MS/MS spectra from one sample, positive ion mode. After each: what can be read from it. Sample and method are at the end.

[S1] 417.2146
strong (>30%): 127.087 [C6H11N2O+] 155.082 [C7H11N2O2+]
medium (5-30%): 70.066 [C4H8N+] 110.070 116.072 120.079 128.093 156.080 [C11H10N+] 302.158 322.141 [C15H20N3O5+ (C6H9N lost)]
What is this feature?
Ion C21H29N4O5+, likely [M+H]+ of C21H28N4O5; structure open. Likely class: Polypeptides. Elutes at 3.6 min.
Chance of each structure for C21H28N4O5 [M+H]+: NCC(=O)N1CCCC1C(=O)NC(Cc1ccccc1)C(=O)N1CCCC1C(=O)O (in silico) 0.21; other 0.79

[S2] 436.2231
strong (>30%): 291.065 [C18H11O4+] 348.122 [C21H18NO4+ (C4H12N2 lost)] 436.223 [C25H30N3O4+ precursor]
medium (5-30%): 146.035 [C7H4N3O+] 265.086 [C17H13O3+] 290.083 347.138 349.123 418.212 [C25H28N3O3+ (H2O lost)] 419.199
What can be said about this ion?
Ion C25H30N3O4+, likely [M+H]+ of C25H29N3O4; structure open. Elutes at 3.7 min.
Chance of each structure for C25H29N3O4 [M+H]+: Cadabicine, O=C1C=Cc2ccc(O)c(c2)Oc2ccc(cc2)C=CC(=O)NCCCNCCCCN1 0.28; O=C1C=Cc2ccc(cc2)Oc2cc(ccc2O)C=CC(=O)NCCCNCCCCN1 (in silico) 0.08; other 0.64

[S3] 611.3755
strong (>30%): 197.130 199.109 296.198 [C17H28O4+•] 298.175 [C12H22N6O3+•] 303.051 397.245 [C19H33N4O5+] 611.383 [C29H51N6O8+ precursor]
medium (5-30%): 280.167 [C16H24O4+•] 299.179 496.312 [C24H42N5O6+]
Which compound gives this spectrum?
Ion C29H51N6O8+, likely [M+H]+ of C29H50N6O8; structure open. Likely class: Polypeptides. Elutes at 3.8 min.
Chance of each structure for C29H50N6O8 [M+H]+: CC(C)C(NC(=O)C(NC(=O)C1CCCN1C(=O)C(N)C(C)O)C(C)C)C(=O)NC(C(=O)N1CCCC1C(=O)O)C(C)C (in silico) 0.19; other 0.81

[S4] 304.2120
strong (>30%): 85.029 [C4H5O2+] 304.213 [C15H30NO5+ precursor]
medium (5-30%): 83.087 [C6H11+] 97.100 110.071 125.099 144.102 [C7H14NO2+] 145.047 227.127 231.123 [C11H19O5+ (C4H11N lost)]
What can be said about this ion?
Lipid: CAR 8:0;O (C15H29NO5, [M+H]+). Elutes at 3.8 min.

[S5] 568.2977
strong (>30%): 169.134 [C9H17N2O+] 197.128 [C10H17N2O2+] 328.223 [C16H30N3O4+] 338.135 [C15H20N3O6+]
medium (5-30%): 70.066 [C4H8N+] 170.137 213.089 231.170 [C11H23N2O3+] 241.084 [C13H11N3O2+•] 409.208 [C19H29N4O6+]
Identity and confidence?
Ion C26H42N5O9+, likely [M+H]+ of C26H41N5O9; structure open. Likely class: Polypeptides. Elutes at 3.9 min.
Chance of each structure for C26H41N5O9 [M+H]+: CC(C)CC(NC(=O)C(NC(=O)C1CCCN1C(=O)C(CCC(=O)O)NC(=O)C1CCC(=O)N1)C(C)C)C(=O)O (in silico) 0.08; CCC(C)C(NC(=O)C(NC(=O)C1CCCN1C(=O)C(CCC(=O)O)NC(=O)C1CCC(=O)N1)C(C)C)C(=O)O (in silico) 0.03; other 0.89

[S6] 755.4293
strong (>30%): 226.118 [C10H16N3O3+] 355.162 454.229 585.325 [C26H45N6O9+] 586.329
medium (5-30%): 356.164 455.230 525.267 [C23H37N6O8+] 624.337 755.429 [C34H59N8O11+ precursor]
Which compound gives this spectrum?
Ion C34H59N8O11+, likely [M+H]+ of C34H58N8O11; structure open. Elutes at 4.0 min.

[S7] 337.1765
strong (>30%): 120.082 [C8H10N+]
medium (5-30%): 110.070 121.085 144.102 [C7H14NO2+] 192.101 [C11H14NO2+]
weak (<5%): 72.082 [C4H10N+] 103.056 130.066 156.075 193.105
What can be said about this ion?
Ion C17H25N2O5+, likely [M+H]+ of C17H24N2O5; structure open. Likely class: Carboxylic acids and derivatives. Elutes at 4.1 min.

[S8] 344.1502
strong (>30%): 145.028 [C9H5O2+] 177.055 [C10H9O3+]
medium (5-30%): 117.033 119.048 [C8H7O+] 146.032 149.060 [C9H9O2+] 151.074 178.055
weak (<5%): 152.078 255.113
What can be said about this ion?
C19H21NO5, seen as [M+H]+. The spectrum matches n-feruloyl-3-methoxytyramine, COc1cc(C=CC(O)=NCCc2ccc(O)c(OC)c2)ccc1O (MSI level 2). Class: Cinnamic acids and derivatives. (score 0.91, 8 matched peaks). Elutes at 4.5 min.

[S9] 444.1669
strong (>30%): 151.075 [C9H11O2+] 201.055 [C12H9O3+] 319.099 320.104 [C20H16O4+•] 321.111 [C20H17O4+] 336.101 [C20H16O5+•] 339.122 351.124 [C21H19O5+ (C2H7NO3 lost)]
medium (5-30%): 304.072 352.128
What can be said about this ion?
Composition C23H26NO8+; not identified further. Elutes at 4.5 min.

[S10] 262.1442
strong (>30%): 145.028 [C9H5O2+] 177.055 [C10H9O3+ (C5H11N lost)]
medium (5-30%): 117.035 134.035 146.034 149.059 [C9H9O2+] 163.040 [C9H7O3+ (C6H13N lost)] 178.058 262.143 [C15H20NO3+ precursor]
weak (<5%): 112.076
Best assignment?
Composition C15H20NO3+; not identified further. Likely class: Cinnamic acids and derivatives. Elutes at 4.8 min.

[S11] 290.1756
strong (>30%): 137.059 [C8H9O2+]
medium (5-30%): 138.063 138.091 [C8H12NO+] 154.123 [C9H16NO+] 290.176 [C17H24NO3+ precursor]
weak (<5%): 86.096 112.076 122.036 153.116 163.079
What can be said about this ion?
Composition C17H24NO3+; not identified further. Likely class: Phenols. Elutes at 5.2 min.

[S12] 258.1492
strong (>30%): 155.060 173.060 [C11H9O2+ (C5H11N lost)]
medium (5-30%): 107.050 [C7H7O+] 117.070 [C9H9+] 131.049 [C9H7O+] 145.065 [C10H9O+] 151.098 152.107 [C9H14NO+] 174.064 258.149 [C16H20NO2+ precursor]
What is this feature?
Composition C16H20NO2+; not identified further. Elutes at 5.2 min.

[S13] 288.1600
strong (>30%): 137.060 [C8H9O2+] 203.071 [C12H11O3+ (C5H11N lost)]
medium (5-30%): 115.054 [C9H7+] 143.050 [C10H7O+] 160.052 [C10H8O2+•] 171.044 [C11H7O2+] 175.076 [C11H11O2+] 188.047 204.074 288.159 [C17H22NO3+ precursor]
Which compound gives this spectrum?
Composition C17H22NO3+; not identified further. Likely class: Phenols. Elutes at 5.3 min.

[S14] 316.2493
strong (>30%): 85.029 [C4H5O2+] 316.247 [C17H34NO4+ precursor]
medium (5-30%): 105.034 [C7H5O+] 144.102 [C7H14NO2+] 149.059 [C9H9O2+] 155.144 [C10H19O+] 157.065 187.076 188.078 257.174 [C14H25O4+ (C3H9N lost)]
Which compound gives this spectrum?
acylcarnitine; CAR 10:0; C17H33NO4; [M+H]+. Elutes at 5.4 min.

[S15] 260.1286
strong (>30%): 145.028 [C9H5O2+] 175.039 [C10H7O3+ (C5H11N lost)]
medium (5-30%): 117.033 [C8H5O+] 146.030 147.044 [C9H7O2+ coumaroyl acylium] 163.039 [C9H7O3+ caffeoyl acylium] 176.041 260.129 [C15H18NO3+ precursor]
weak (<5%): 89.038 [C7H5+] 112.076 [C6H10NO+]
Identity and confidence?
[M+H]+, C15H17NO3, O=C(C=Cc1ccc2c(c1)OCO2)N1CCCCC1, Ilepcimide [level 2]. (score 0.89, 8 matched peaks). Elutes at 5.5 min.

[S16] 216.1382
strong (>30%): 103.055 [C8H7+] 131.049 [C9H7O+ (C5H11N lost)]
medium (5-30%): 132.052 216.139 [C14H18NO+ precursor]
weak (<5%): 86.096 104.058 105.047 112.079 200.128
Annotation?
Composition C14H18NO+; not identified further. Likely class: Cinnamic acids and derivatives. Elutes at 5.6 min.

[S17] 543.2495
strong (>30%): 272.129 [C16H18NO3+]
medium (5-30%): 135.044 [C8H7O2+] 201.055 [C12H9O3+] 273.132
weak (<5%): 173.059 202.059 274.132
What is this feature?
Composition C32H35N2O6+; not identified further. Likely class: Benzodioxoles. Elutes at 5.6 min.

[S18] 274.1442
strong (>30%): 115.054 [C9H7+] 135.044 [C8H7O2+] 143.049 [C10H7O+] 201.055 [C12H9O3+ (C4H11N lost)]
medium (5-30%): 145.065 [C10H9O+] 159.044 [C10H7O2+] 171.044 [C11H7O2+] 173.060 [C11H9O2+] 202.058 274.145 [C16H20NO3+ precursor]
Which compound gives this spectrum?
[M+H]+ of Piperlonguminine (C16H19NO3); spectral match. CC(C)CNC(=O)C=CC=Cc1ccc2c(c1)OCO2. Compound class: Organoheterocyclic compounds > Benzodioxoles. Elutes at 5.9 min.

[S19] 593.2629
strong (>30%): 308.126 [C17H19NNaO3+]
medium (5-30%): 309.130 326.137 [C17H21NNaO4+]
weak (<5%): 305.118 310.132 314.123 327.140 447.685 456.691 457.193
Annotation?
Composition C34H38N2NaO6+; not identified further. Elutes at 6.0 min.

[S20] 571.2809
strong (>30%): 286.144 [C17H20NO3+]
medium (5-30%): 201.055 [C12H9O3+] 287.148
weak (<5%): 135.044 202.058 288.151
What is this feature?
Composition C34H39N2O6+; not identified further. Likely class: Benzodioxoles. Elutes at 6.1 min.

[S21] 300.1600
strong (>30%): 131.049 [C9H7O+]
medium (5-30%): 103.055 [C8H7+] 124.076 [C7H10NO+] 132.051 141.071 [C11H9+] 161.060 [C10H9O2+] 169.065 [C12H9O+] 300.160 [C18H22NO3+ precursor]
weak (<5%): 135.042 162.063
Best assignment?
Ion C18H22NO3+, likely [M+H]+ of C18H21NO3; structure open. Likely class: Benzodioxoles. Elutes at 6.1 min.

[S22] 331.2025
strong (>30%): 201.055 [C12H9O3+] 286.144 [C17H20NO3+ (C2H7N lost)]
medium (5-30%): 135.044 [C8H7O2+] 143.050 [C10H7O+] 171.044 [C11H7O2+] 173.060 [C11H9O2+] 202.058 287.147
weak (<5%): 112.075 115.054
Identity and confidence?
Ion C19H27N2O3+, likely [M+H]+ of C19H26N2O3; structure open. Likely class: Benzodioxoles. Elutes at 6.1 min.

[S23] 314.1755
strong (>30%): 131.049 [C9H7O+] 161.060 [C10H9O2+]
medium (5-30%): 103.054 [C8H7+] 132.053 135.044 [C8H7O2+] 138.091 [C8H12NO+] 314.175 [C19H24NO3+ precursor]
weak (<5%): 153.115 162.063 187.076
Which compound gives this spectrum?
Composition C19H24NO3+; not identified further. Likely class: Benzodioxoles. Elutes at 6.5 min.

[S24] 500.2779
strong (>30%): 328.264 [C22H34NO+] 359.258 [C23H35O3+]
medium (5-30%): 117.070 [C9H9+] 119.086 [C9H11+] 131.085 [C10H11+] 133.101 [C10H13+] 145.101 [C11H13+] 201.163 329.269 360.263
Which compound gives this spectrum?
LPE 20:5, C25H42NO7P, [M+H]+; lysophosphatidylethanolamine by its class-specific fragments. Elutes at 6.5 min.

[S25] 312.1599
strong (>30%): 141.070 [C11H9+] 169.065 [C12H9O+] 227.070 [C14H11O3+ (C5H11N lost)]
medium (5-30%): 103.055 [C8H7+] 112.076 [C6H10NO+] 131.049 [C9H7O+] 142.073 170.068 197.060 [C13H9O2+] 199.076 [C13H11O2+]
Which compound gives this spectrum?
Composition C19H22NO3+; not identified further. Likely class: Benzodioxoles. Elutes at 6.6 min.

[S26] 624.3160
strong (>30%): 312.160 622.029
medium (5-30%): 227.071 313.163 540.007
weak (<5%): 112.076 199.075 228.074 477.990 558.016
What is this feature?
No annotation. Elutes at 6.6 min.

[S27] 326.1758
strong (>30%): 98.060 [C5H8NO+] 131.049 [C9H7O+] 150.092 [C9H12NO+] 165.115 [C10H15NO+•]
medium (5-30%): 103.054 [C8H7+] 124.076 [C7H10NO+] 132.053 161.060 [C10H9O2+] 326.175 [C20H24NO3+ precursor]
weak (<5%): 166.118
Identity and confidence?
Composition C20H24NO3+; not identified further. Likely class: Benzodioxoles. Elutes at 6.6 min.

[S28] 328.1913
strong (>30%): 131.049 [C9H7O+]
medium (5-30%): 103.054 [C8H7+] 132.053 161.060 [C10H9O2+] 167.130
weak (<5%): 104.058 135.044 152.107 [C9H14NO+] 162.064 328.191 [C20H26NO3+ precursor]
Which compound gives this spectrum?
Composition C20H26NO3+; not identified further. Likely class: Benzodioxoles. Elutes at 6.8 min.

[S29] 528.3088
strong (>30%): 387.290 [C25H39O3+] 388.294
medium (5-30%): 119.085 [C9H11+] 131.084 133.101 [C10H13+] 173.023 216.061 356.294 357.300
weak (<5%): 389.298
Identity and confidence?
[M+H]+ of LPE 22:5, C27H46NO7P (rule-based lipid annotation). Elutes at 6.9 min.

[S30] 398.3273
strong (>30%): 85.029 [C4H5O2+] 398.327 [C23H44NO4+ precursor]
medium (5-30%): 144.102 [C7H14NO2+] 219.209 237.220 296.295 [C19H38NO+] 339.252
weak (<5%): 109.103 135.120 352.301
Annotation?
[M+H]+ of CAR 16:1, C23H43NO4 (rule-based lipid annotation). Elutes at 7.0 min.

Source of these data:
Source given for the study: food metagenome
MS platform: maXis
Material: food
Extract: ethanol-water
Method: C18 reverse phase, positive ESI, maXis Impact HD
Dataset: GFOP - Food - Plate1-26;28
